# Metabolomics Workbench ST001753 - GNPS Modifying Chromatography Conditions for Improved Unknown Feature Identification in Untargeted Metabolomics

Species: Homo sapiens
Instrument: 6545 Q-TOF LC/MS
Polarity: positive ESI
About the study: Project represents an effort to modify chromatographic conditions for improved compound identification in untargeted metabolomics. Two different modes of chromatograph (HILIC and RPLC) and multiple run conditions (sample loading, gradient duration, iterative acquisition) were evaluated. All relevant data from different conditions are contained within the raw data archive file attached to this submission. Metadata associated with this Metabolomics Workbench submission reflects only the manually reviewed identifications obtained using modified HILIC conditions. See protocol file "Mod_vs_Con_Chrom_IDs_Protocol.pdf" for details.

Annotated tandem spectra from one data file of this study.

{"title": 1, "prec_mz": 118.1227, "charge": "1+", "rt_seconds": 9949, "ions": [[118.1219,39,"C6H16NO+ (precursor)"],[100.1115,70,"C6H14N+"],[90.0898,2],[88.0740,2],[74.0958,25,"C4H12N+"],[72.9368,2],[72.0806,79,"C4H10N+"],[71.9280,2],[70.0649,2,"C4H8N+"],[59.0727,10],[58.0645,21,"C3H8N+"],[55.9341,1],[46.0654,11,"C2H8N+"],[45.0335,56,"C2H5O+"],[44.0496,100,"C2H6N+"],[42.0340,1]]}
Interpretation: [M+H]+, C6H15NO, CCN(CC)CCO, N,N-Diethylethanolamine [level 2]

{"title": 2, "prec_mz": 186.2212, "charge": "1+", "rt_seconds": 9950, "ions": [[186.2203,100,"C12H28N+ (precursor)"],[130.1584,56,"C8H20N+ (piece *N(CCCC)CCCC)"],[128.1432,9,"C8H18N+ (piece *N(CCCC)CCCC)"],[86.0962,2,"C5H12N+"],[74.0967,25,"C4H12N+"],[72.0804,1,"C4H10N+"],[59.9299,2],[58.0325,1],[57.0697,39,"C4H9+ (piece *CCCC)"],[41.0387,9]]}
Interpretation: Level 2: Tributylamine | C12H27N | [M+H]+ | CCCCN(CCCC)CCCC

{"title": 3, "prec_mz": 186.2212, "charge": "1+", "rt_seconds": 9951, "ions": [[186.2203,100,"C12H28N+ (precursor)"],[140.1032,1],[130.1586,76,"C8H20N+ (piece *N(CCCC)CCCC)"],[128.1433,4,"C8H18N+ (piece *N(CCCC)CCCC)"],[86.0971,1,"C5H12N+"],[81.9506,1],[74.0963,16,"C4H12N+"],[72.0806,1,"C4H10N+"],[57.0700,52,"C4H9+ (piece *CCCC)"],[41.0387,13]]}
Interpretation: C12H27N, seen as [M+H]+. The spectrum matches Tributylamine, CCCCN(CCCC)CCCC (MSI level 2).

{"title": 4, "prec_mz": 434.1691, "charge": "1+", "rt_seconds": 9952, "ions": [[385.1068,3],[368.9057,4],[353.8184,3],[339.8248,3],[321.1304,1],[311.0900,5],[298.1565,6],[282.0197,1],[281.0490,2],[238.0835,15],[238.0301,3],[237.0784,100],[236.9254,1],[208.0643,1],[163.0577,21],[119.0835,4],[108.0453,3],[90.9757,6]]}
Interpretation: No annotation.

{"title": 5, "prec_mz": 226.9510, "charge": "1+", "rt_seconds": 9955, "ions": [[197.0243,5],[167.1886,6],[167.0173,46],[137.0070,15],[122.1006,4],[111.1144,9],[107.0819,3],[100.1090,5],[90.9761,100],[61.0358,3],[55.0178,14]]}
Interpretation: Unassigned.

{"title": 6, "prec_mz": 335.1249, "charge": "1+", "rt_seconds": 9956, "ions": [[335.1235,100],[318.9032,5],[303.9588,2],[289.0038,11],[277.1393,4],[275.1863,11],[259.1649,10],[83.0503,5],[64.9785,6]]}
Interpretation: Unknown.

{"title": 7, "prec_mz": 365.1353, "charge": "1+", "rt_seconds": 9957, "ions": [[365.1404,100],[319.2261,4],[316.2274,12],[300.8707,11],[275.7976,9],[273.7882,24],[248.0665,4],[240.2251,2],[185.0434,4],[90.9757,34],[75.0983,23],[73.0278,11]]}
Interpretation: Not annotated.

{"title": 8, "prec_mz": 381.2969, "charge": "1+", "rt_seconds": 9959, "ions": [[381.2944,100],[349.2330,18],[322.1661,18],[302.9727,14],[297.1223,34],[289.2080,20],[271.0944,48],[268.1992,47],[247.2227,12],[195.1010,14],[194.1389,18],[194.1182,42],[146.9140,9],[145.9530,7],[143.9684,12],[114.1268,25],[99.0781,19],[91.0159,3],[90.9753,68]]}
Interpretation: Unassigned.

{"title": 9, "prec_mz": 100.1122, "charge": "1+", "rt_seconds": 9959, "ions": [[100.1112,22,"C6H14N+ (precursor)"],[98.0588,3],[83.0855,2],[72.9376,7],[72.0811,16,"C4H10N+"],[71.9287,5],[71.0507,4],[69.0337,9],[58.0290,35],[57.9335,2],[56.0486,1],[55.9341,2],[55.0546,27,"C4H7+"],[44.0500,100,"C2H6N+"],[44.0120,3],[43.0418,1],[42.0335,4,"C2H4N+"],[41.0389,5,"C3H5+"]]}
Interpretation: Ion C6H14N+, likely [M+H]+ of C6H13N; structure open.
Structure candidates for C6H13N [M+H]+, most likely first: CC1CCCCN1, p=0.13; Cyclohexylamine, NC1CCCCC1, p=0.06; 2,5-dimethylpyrrolidine, CC1CCC(C)N1, p=0.03; none of these, p=0.78

{"title": 10, "prec_mz": 419.3151, "charge": "1+", "rt_seconds": 9965, "ions": [[388.1161,9],[350.8617,5],[311.2120,3],[282.9090,4],[280.8177,5],[278.8070,3],[238.0732,4],[167.0341,3,"C8H7O4+"],[163.0596,9],[155.0703,6],[150.0241,5],[149.0226,66,"C8H5O3+"],[137.0522,5],[108.0420,4],[87.9730,5],[85.1004,60,"C6H13+"],[72.0875,6],[71.0850,100,"C5H11+"],[57.0696,42,"C4H9+"],[57.0340,6],[43.0549,13,"C3H7+"],[41.0387,7]]}
Interpretation: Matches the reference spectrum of Bis(3,5,5-trimethylhexyl) phthalate. Formula C26H42O4, ion [M+H]+, structure CC(CCOC(=O)c1ccccc1C(=O)OCCC(C)CC(C)(C)C)CC(C)(C)C. Stereochemistry is not determined.

{"title": 11, "prec_mz": 419.3151, "charge": "1+", "rt_seconds": 9965, "ions": [[387.0648,5],[377.9399,5],[373.1475,3],[360.0893,10],[337.1916,7],[311.8074,8],[277.9040,11],[238.0195,4],[237.0833,3],[207.9858,5],[171.1197,4],[163.0596,10],[149.0233,91,"C8H5O3+"],[85.1001,93,"C6H13+"],[72.0884,11],[71.0848,100,"C5H11+"],[58.0724,11],[57.0695,28,"C4H9+"],[43.0534,22,"C3H7+"]]}
Interpretation: [M+H]+ of Bis(3,5,5-trimethylhexyl) phthalate (C26H42O4); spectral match. CC(CCOC(=O)c1ccccc1C(=O)OCCC(C)CC(C)(C)C)CC(C)(C)C Ambiguous: Maxacalcitol (C=C1C(=CC=C2CCCC3(C)C2CCC3C(C)OCCC(C)(C)O)CC(O)CC1O) fits too.

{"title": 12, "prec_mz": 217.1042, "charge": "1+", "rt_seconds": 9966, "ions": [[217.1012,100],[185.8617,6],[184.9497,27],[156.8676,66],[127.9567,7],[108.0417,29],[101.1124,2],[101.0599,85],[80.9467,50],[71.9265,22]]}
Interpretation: Unknown.
